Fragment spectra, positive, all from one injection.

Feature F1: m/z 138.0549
55.0185: 1.3
55.9350: 3.1
56.9653: 35.3
65.0390: 5.8 = C5H5+ loss of C2H3NO2
67.0546: 2.1 = C5H7+ loss of C2HNO2
69.0704: 1.3
79.0544: 4.4 = C6H7+ loss of CHNO2
81.0701: 7.3
84.9599: 1.3
88.9686: 1.2
91.0545: 3.7
93.0336: 3.0 = C6H5O+ loss of CH3NO
93.0701: 5.3
94.0289: 7.5 = C5H4NO+ loss of C2H4O
94.0652: 1.2
95.0493: 3.9 = C6H7O+ loss of HNCO
95.0857: 2.7
96.0445: 4.0 = C5H6NO+ loss of C2H2O
97.0649: 10.7
97.9915: 2.2
109.0649: 9.5
110.0601: 1.4
111.0442: 42.5 = C6H7O2+ loss of HCN
111.0803: 2.0
113.9638: 1.3
114.9711: 4.3
115.9702: 2.7
116.0020: 1.9
116.0124: 2.7
117.0387: 1.6
119.0493: 1.2
120.0445: 33.6 = C7H6NO+ loss of H2O
121.0285: 1.2
125.0179: 5.2
128.9508: 4.1
138.0551: 100.0 = C7H8NO2+ precursor
Call: The ion is C7H8NO2+. RT = 1.3 min

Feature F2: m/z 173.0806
56.9654: 10.9
67.0546: 9.1 = C5H7+
69.0702: 7.0 = C5H9+
71.0496: 7.9 = C4H7O+
79.0546: 7.4 = C6H7+ loss of C2H6O4
81.0702: 46.4 = C6H9+ loss of C2H4O4
83.0495: 6.8 = C5H7O+ loss of C3H6O3
85.0650: 9.9 = C5H9O+ loss of C3H4O3
86.0062: 8.3
93.0699: 12.3 = C7H9+ loss of CH4O4
95.0493: 12.8 = C6H7O+ loss of C2H6O3
95.0856: 17.1 = C7H11+ loss of CH2O4
97.0649: 50.3 = C6H9O+ loss of C2H4O3
99.0033: 10.5
99.0443: 21.0 = C5H7O2+ loss of C3H6O2
109.0650: 80.0 = C7H9O+ loss of CH2O2 + H2O
109.1013: 13.6
111.0442: 26.7 = C6H7O2+ loss of C2H6O2
122.0194: 56.4
127.0755: 38.5 = C7H11O2+ loss of CH2O2
128.0165: 7.3
129.0387: 6.9
130.0463: 12.7
130.9666: 6.9
132.0037: 22.2
137.0599: 100.0 = C8H9O2+ loss of 2 H2O
137.0961: 8.4
138.0257: 7.5
139.0515: 7.8
139.0754: 6.9
148.9774: 15.5
149.9407: 10.6
150.0145: 94.0
155.0705: 24.4 = C8H11O3+ loss of H2O
155.1069: 46.7
173.0800: 23.0 = C8H13O4+ precursor
Call: The ion is C8H13O4+. RT = 1.3 min

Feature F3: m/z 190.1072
56.9654: 3.5
81.0701: 13.6 = C6H9+
93.0699: 3.8
97.1012: 3.5
105.9632: 7.1
109.0649: 18.5 = C7H9O+ loss of CH7NO3
111.0441: 10.6 = C6H7O2+ loss of C2H9NO2
116.9664: 6.9
121.9662: 3.7
125.0963: 2.7
127.0754: 19.3 = C7H11O2+ loss of CH5NO2
137.0598: 99.8 = C8H9O2+ loss of 2 H2O + NH3
138.0631: 2.9
139.9823: 13.4
149.0968: 2.2
155.0704: 40.3 = C8H11O3+ loss of H2O + NH3
155.1065: 4.1
159.0672: 2.7
167.9769: 15.9
173.0810: 100.0 = C8H13O4+ loss of NH3
174.0847: 3.4
Call: Ion C8H16NO4+, likely [M+NH4]+ of C8H12O4; structure open. RT = 1.4 min

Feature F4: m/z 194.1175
55.0184: 1.3
56.9653: 3.2
58.0657: 13.5
67.0547: 1.1
70.0655: 1.3
79.0543: 1.4
81.0700: 2.6 = C6H9+
89.0600: 5.7
91.0543: 1.1
93.0699: 2.9 = C7H9+
95.0495: 1.3
95.0854: 1.2
97.9911: 1.1
105.0698: 3.1 = C8H9+ loss of C3H7NO2
107.0490: 4.2 = C7H7O+ loss of C4H9NO
107.0855: 5.0 = C8H11+ loss of C3H5NO2
109.0648: 1.6
109.9587: 2.9
121.0646: 1.4
121.1010: 3.0
131.0860: 2.5 = C10H11+ loss of CH5NO2
133.0650: 2.7 = C9H9O+ loss of C2H7NO
133.0859: 1.3
133.1010: 1.2
135.0441: 47.5 = C8H7O2+ loss of C3H9N
135.0802: 6.5 = C9H11O+ loss of C2H5NO
138.0255: 1.6
138.0661: 4.1
142.9786: 1.2
147.0807: 1.4
149.0594: 1.5
149.0961: 8.9 = C10H13O+ loss of CH3NO
170.9729: 5.7
176.0705: 2.9
177.0910: 3.9 = C11H13O2+ loss of NH3
194.1177: 100.0 = C11H16NO2+ precursor
Call: The ion is C11H16NO2+. RT = 1.4 min

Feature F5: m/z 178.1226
58.0656: 18.4 = C3H8N+
59.0734: 1.8
91.0543: 10.4 = C7H7+ loss of C4H9NO
119.0492: 45.0 = C8H7O+ loss of C3H9N
120.0525: 1.1
178.1227: 100.0 = C11H16NO+ precursor
Call: The ion is C11H16NO+. RT = 1.5 min.
Chance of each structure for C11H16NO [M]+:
- (3-formylphenyl)methyl-trimethylazanium, C[N+](C)(C)Cc1cccc(C=O)c1 (0.31)
- (2-formylphenyl)methyl-trimethylazanium, C[N+](C)(C)Cc1ccccc1C=O (0.27)
- trimethyl(phenacyl)azanium, C[N+](C)(C)CC(=O)c1ccccc1 (0.16)
- (4-formylphenyl)methyl-trimethylazanium, C[N+](C)(C)Cc1ccc(C=O)cc1 (0.04)
- none of these (0.22)

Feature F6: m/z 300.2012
87.0441: 2.5
89.0598: 100.0 = C4H9O2+ from *CCOCCO
100.1121: 2.2
107.0704: 2.2
133.0860: 53.0
177.1124: 14.1
195.1228: 2.7
239.1485: 2.8
251.1258: 2.1
281.1327: 2.4
283.1750: 33.6 = C12H27O7+ loss of NH3
Call: Best structure, with high confidence: Hexaethylene glycol, OCCOCCOCCOCCOCCOCCO (C12H26O7, [M+NH4]+). Class: Organooxygen compounds. RT = 1.5 min.
Chance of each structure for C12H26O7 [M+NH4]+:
- Hexaethylene glycol, OCCOCCOCCOCCOCCOCCO (0.94)
- none of these (0.06)

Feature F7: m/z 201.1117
67.0546: 2.3
69.0338: 2.1
71.0495: 10.5 = C4H7O+
81.0701: 7.6 = C6H9+
85.0650: 3.3
93.0699: 8.5 = C7H9+
95.0493: 4.5 = C6H7O+
95.0856: 15.2 = C7H11+
97.0649: 8.3 = C6H9O+
99.0441: 100.0 = C5H7O2+
99.0805: 2.9
101.0599: 2.6
109.0649: 3.4
109.1013: 6.1 = C8H13+ loss of C2H4O4
119.0856: 9.3 = C9H11+ loss of CH6O4
123.0805: 18.4
125.0598: 13.2 = C7H9O2+ loss of C3H8O2
127.0754: 20.9 = C7H11O2+ loss of C3H6O2
131.9742: 2.8
137.0962: 19.5 = C9H13O+ loss of CH2O2 + H2O
141.0911: 15.2 = C8H13O2+ loss of C2H4O2
147.0806: 7.3 = C10H11O+ loss of 3 H2O
155.1068: 29.8 = C9H15O2+ loss of CH2O2
155.9751: 2.3
165.0912: 35.7 = C10H13O2+ loss of 2 H2O
169.0130: 2.4
183.1017: 64.1 = C10H15O3+ loss of H2O
184.1054: 2.4
201.1103: 6.0 = C10H17O4+ precursor
Call: Ion C10H17O4+, likely [M+H]+ of C10H16O4; structure open. RT = 1.5 min.
Chance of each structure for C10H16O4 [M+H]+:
- 6,9-dioxo-decanoic acid, CC(=O)CCC(=O)CCCCC(=O)O (0.31)
- none of these (0.69)

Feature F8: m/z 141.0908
55.0184: 14.5 = C3H3O+ loss of C5H10O
55.0548: 6.3 = C4H7+ loss of C4H6O2
56.9428: 5.7
56.9653: 22.2
57.0340: 10.2 = C3H5O+ loss of C5H8O
67.0546: 15.4 = C5H7+ loss of C3H6O2
69.0703: 5.0 = C5H9+ loss of C3H4O2
71.0495: 10.5 = C4H7O+ loss of C4H6O
72.9375: 22.2
74.0968: 21.5
79.0546: 6.8 = C6H7+ loss of C2H6O2
81.0701: 45.8 = C6H9+ loss of C2H4O2
85.0285: 16.4 = C4H5O2+ loss of C4H8
90.9478: 14.2
93.0699: 4.8 = C7H9+ loss of CH4O2
95.0492: 29.2 = C6H7O+ loss of C2H6O
95.0856: 62.9 = C7H11+ loss of CH2O2
97.0649: 100.0 = C6H9O+ loss of C2H4O
99.0441: 7.6 = C5H7O2+ loss of C3H6
99.0804: 6.4 = C6H11O+ loss of C2H2O
100.0243: 10.5
113.0962: 27.3 = C7H13O+ loss of CO
113.9638: 61.5
116.9660: 23.4
117.0386: 7.3
117.9663: 8.7
118.0349: 5.3
118.0463: 6.1
118.9625: 8.6
123.0805: 30.2
129.0386: 10.0
130.0464: 16.6
131.9743: 29.3
138.0440: 5.1
139.0516: 6.5
141.0911: 19.8 = C8H13O2+ precursor
Call: The ion is C8H13O2+. May be an in-source fragment. RT = 1.5 min

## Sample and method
Species: Homo sapiens
Mass spectrometer: Q Exactive
Sample: method: C18 positive ESI, Q Exactive; clinical group: healthy; extract: ethanol-water (9:1); material: vagina
Dataset: Amerindians UrbanizationGradient
